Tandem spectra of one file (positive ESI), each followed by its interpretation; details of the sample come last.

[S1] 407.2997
{81.070, 2.4}
{87.045, 2.4}
{99.081, 36.7} C6H11O+
{101.096, 3.5}
{115.076, 19.0} C6H11O2+
{117.091, 100.0} C6H13O2+
{118.095, 7.4}
{135.101, 3.8}
{157.123, 32.1} C9H17O2+
{158.123, 3.9}
{175.133, 68.0} C9H19O3+
{176.136, 6.2}
{233.174, 35.0} C12H25O4+
{234.178, 4.3}
{251.186, 2.6}
{291.217, 12.3} C15H31O5+
{309.230, 3.8}
{367.271, 5.5} C18H39O7+ (C3H4 lost)
-> The ion is C21H43O7+. Class: Organooxygen compounds. RT 434 s.
Possible structures (probability): 0.07 PPG (7), CC(O)COC(C)COC(C)COC(C)COC(C)COC(C)COC(C)CO as [M+H-H2O]+; 0.03 C=CCOCC(C)OCC(C)OCC(C)OCC(C)OCC(C)OCC(C)O as [M+H]+; 0.90 something else

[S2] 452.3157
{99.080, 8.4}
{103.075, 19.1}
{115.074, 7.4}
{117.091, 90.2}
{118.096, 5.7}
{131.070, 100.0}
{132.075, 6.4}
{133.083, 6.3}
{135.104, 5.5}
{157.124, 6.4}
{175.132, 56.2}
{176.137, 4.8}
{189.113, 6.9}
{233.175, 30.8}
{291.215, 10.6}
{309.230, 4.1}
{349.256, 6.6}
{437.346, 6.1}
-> No annotation. RT 392 s.

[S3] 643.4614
{101.097, 7.6} C6H13O+
{103.076, 8.0} C5H11O2+
{115.075, 12.5} C6H11O2+
{117.055, 11.4} C5H9O3+
{117.092, 100.0} C6H13O2+
{118.092, 7.3}
{131.070, 13.6} C6H11O3+
{133.090, 9.2}
{157.123, 14.8} C9H17O2+
{175.132, 74.0} C9H19O3+
{219.158, 11.3} C11H23O4+
{233.174, 45.4} C12H25O4+
{277.204, 8.8}
{291.215, 21.3} C15H31O5+
{295.106, 13.2}
{371.123, 11.8}
{641.339, 8.5}
{643.464, 47.3} C32H67O12+ precursor
-> Ion C32H67O12+, likely [M+H]+ of C32H66O12; structure open. RT 314 s.
Possible structures for C32H66O12 [M+H]+ (probability): 0.09 CC(O)COC(C)COC(C)COC(C)COC(C)COC(C)COC(C)COC(C)COC(C)COC(C)COCCO (in silico); 0.07 CCOCC(O)COC(C)COC(C)COC(C)COC(C)COC(C)COC(C)COC(C)COC(C)COC(C)CO; 0.84 something else

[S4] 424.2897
{99.081, 26.0} C6H11O+
{101.096, 3.5}
{115.075, 7.3} C6H11O2+
{117.055, 9.8} C5H9O3+
{157.122, 100.0} C9H17O2+
{158.127, 6.2}
{175.096, 4.9} C8H15O4+
{175.133, 5.1} C9H19O3+
{193.111, 2.2}
{215.165, 25.6} C12H23O3+
{216.171, 4.0}
{233.139, 2.6}
{251.149, 10.1} C11H23O6+
{273.207, 4.4} C15H29O4+
{291.178, 5.4} C14H27O6+
{407.264, 45.9} C20H39O8+ (NH3 lost)
{408.268, 12.5}
{424.290, 52.6} C20H42NO8+ precursor
-> Ion C20H42NO8+, likely [M+NH4]+ of C20H38O8; structure open. RT 294 s.

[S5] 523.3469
{99.081, 29.4} C6H11O+
{101.097, 5.5} C6H13O+
{115.075, 10.5} C6H11O2+
{117.055, 15.4} C5H9O3+
{117.091, 15.4} C6H13O2+
{133.084, 5.2}
{157.122, 100.0} C9H17O2+
{158.126, 7.8}
{175.096, 5.5} C8H15O4+
{175.133, 10.4} C9H19O3+
{215.164, 28.3} C12H23O3+
{233.174, 5.3} C12H25O4+
{251.148, 5.6} C11H23O6+
{273.206, 4.6} C15H29O4+
{291.181, 5.1} C14H27O6+
{367.233, 3.6}
{509.367, 4.4}
{523.345, 4.2} C26H51O10+ precursor
-> Ion C26H51O10+, likely [M+H]+ of C26H50O10; structure open. RT 335 s.

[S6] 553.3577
{99.081, 37.1} C6H11O+
{101.096, 7.5} C6H13O+
{103.040, 9.5} C4H7O3+
{115.076, 13.0} C6H11O2+
{117.090, 7.6} C6H13O2+
{157.122, 100.0} C9H17O2+
{158.125, 7.5}
{159.135, 4.5}
{165.076, 2.9}
{175.133, 10.2} C9H19O3+
{205.107, 8.2} C9H17O5+
{215.164, 29.7} C12H23O3+
{223.120, 3.0}
{233.172, 4.0}
{263.145, 3.8}
{273.207, 4.2} C15H29O4+
{295.105, 2.9}
{339.199, 5.5} C15H31O8+
-> Ion C27H53O11+, likely [M+H]+ of C27H52O11; structure open. RT 316 s.

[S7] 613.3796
{99.081, 15.7} C6H11O+
{103.040, 52.2}
{117.053, 20.2}
{117.095, 14.3}
{131.070, 11.0} C6H11O3+
{133.084, 13.3}
{157.122, 100.0} C9H17O2+
{175.096, 12.4} C8H15O4+
{175.134, 15.9}
{191.089, 12.4}
{215.164, 27.4} C12H23O3+
{235.118, 20.4} C10H19O6+
{295.107, 21.7}
{313.116, 13.0}
{323.167, 18.4} C14H27O8+
{341.180, 21.1} C14H29O9+
{399.221, 16.9} C17H35O10+
{613.376, 13.9} C29H57O13+ precursor
-> Ion C29H57O13+, likely [M+H]+ of C29H56O13; structure open. Class: Carboxylic acids and derivatives. RT 287 s.

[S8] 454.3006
{99.081, 13.1} C6H11O+
{101.099, 3.4}
{103.040, 8.1} C4H7O3+
{115.076, 7.2} C6H11O2+
{147.065, 3.5} C6H11O4+
{157.123, 63.8} C9H17O2+
{158.126, 8.2}
{175.133, 4.8} C9H19O3+
{205.109, 4.8}
{215.164, 25.1} C12H23O3+
{216.166, 3.9}
{223.119, 5.1} C9H19O6+
{263.146, 5.4}
{273.205, 3.6} C15H29O4+
{281.158, 6.9} C12H25O7+
{437.275, 24.9} C21H41O9+ (NH3 lost)
{438.278, 5.3}
{454.301, 100.0} C21H44NO9+ precursor
-> Ion C21H44NO9+, likely [M+NH4]+ of C21H40O9; structure open. RT 273 s.

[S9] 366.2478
{99.080, 29.8} C6H11O+
{100.088, 4.3}
{101.096, 8.3} C6H13O+
{115.076, 8.1} C6H11O2+
{117.054, 32.2} C5H9O3+
{117.090, 12.9} C6H13O2+
{135.099, 4.2}
{157.122, 100.0} C9H17O2+
{158.124, 13.3}
{175.099, 11.3} C11H13NO+•
{175.131, 11.1}
{193.109, 11.3} C11H15NO2+•
{215.166, 14.6} C15H21N+•
{233.139, 10.3} C11H21O5+
{251.152, 4.6}
{349.221, 63.8} C17H33O7+ (NH3 lost)
{350.226, 16.4}
{366.248, 27.4} C17H36NO7+ precursor
-> Ion C17H36NO7+, likely [M+NH4]+ of C17H32O7; structure open. RT 268 s.

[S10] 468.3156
{99.080, 15.3} C6H11O+
{103.038, 8.8} C4H7O3+
{115.075, 7.1} C6H11O2+
{117.091, 7.6} C6H13O2+
{133.086, 2.6}
{157.122, 80.0} C9H17O2+
{158.125, 5.1}
{161.080, 3.6} C7H13O4+
{175.133, 7.3} C9H19O3+
{215.163, 25.1} C12H23O3+
{233.174, 4.0} C12H25O4+
{273.204, 7.5} C15H29O4+
{274.207, 2.5}
{277.164, 2.6}
{295.177, 3.5} C13H27O7+
{451.289, 29.8} C22H43O9+ (NH3 lost)
{452.291, 9.3}
{468.316, 100.0} C22H46NO9+ precursor
-> Ion C22H46NO9+, likely [M+NH4]+ of C22H42O9; structure open. RT 294 s.

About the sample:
MS platform: maXis
Run type: blank
Dataset: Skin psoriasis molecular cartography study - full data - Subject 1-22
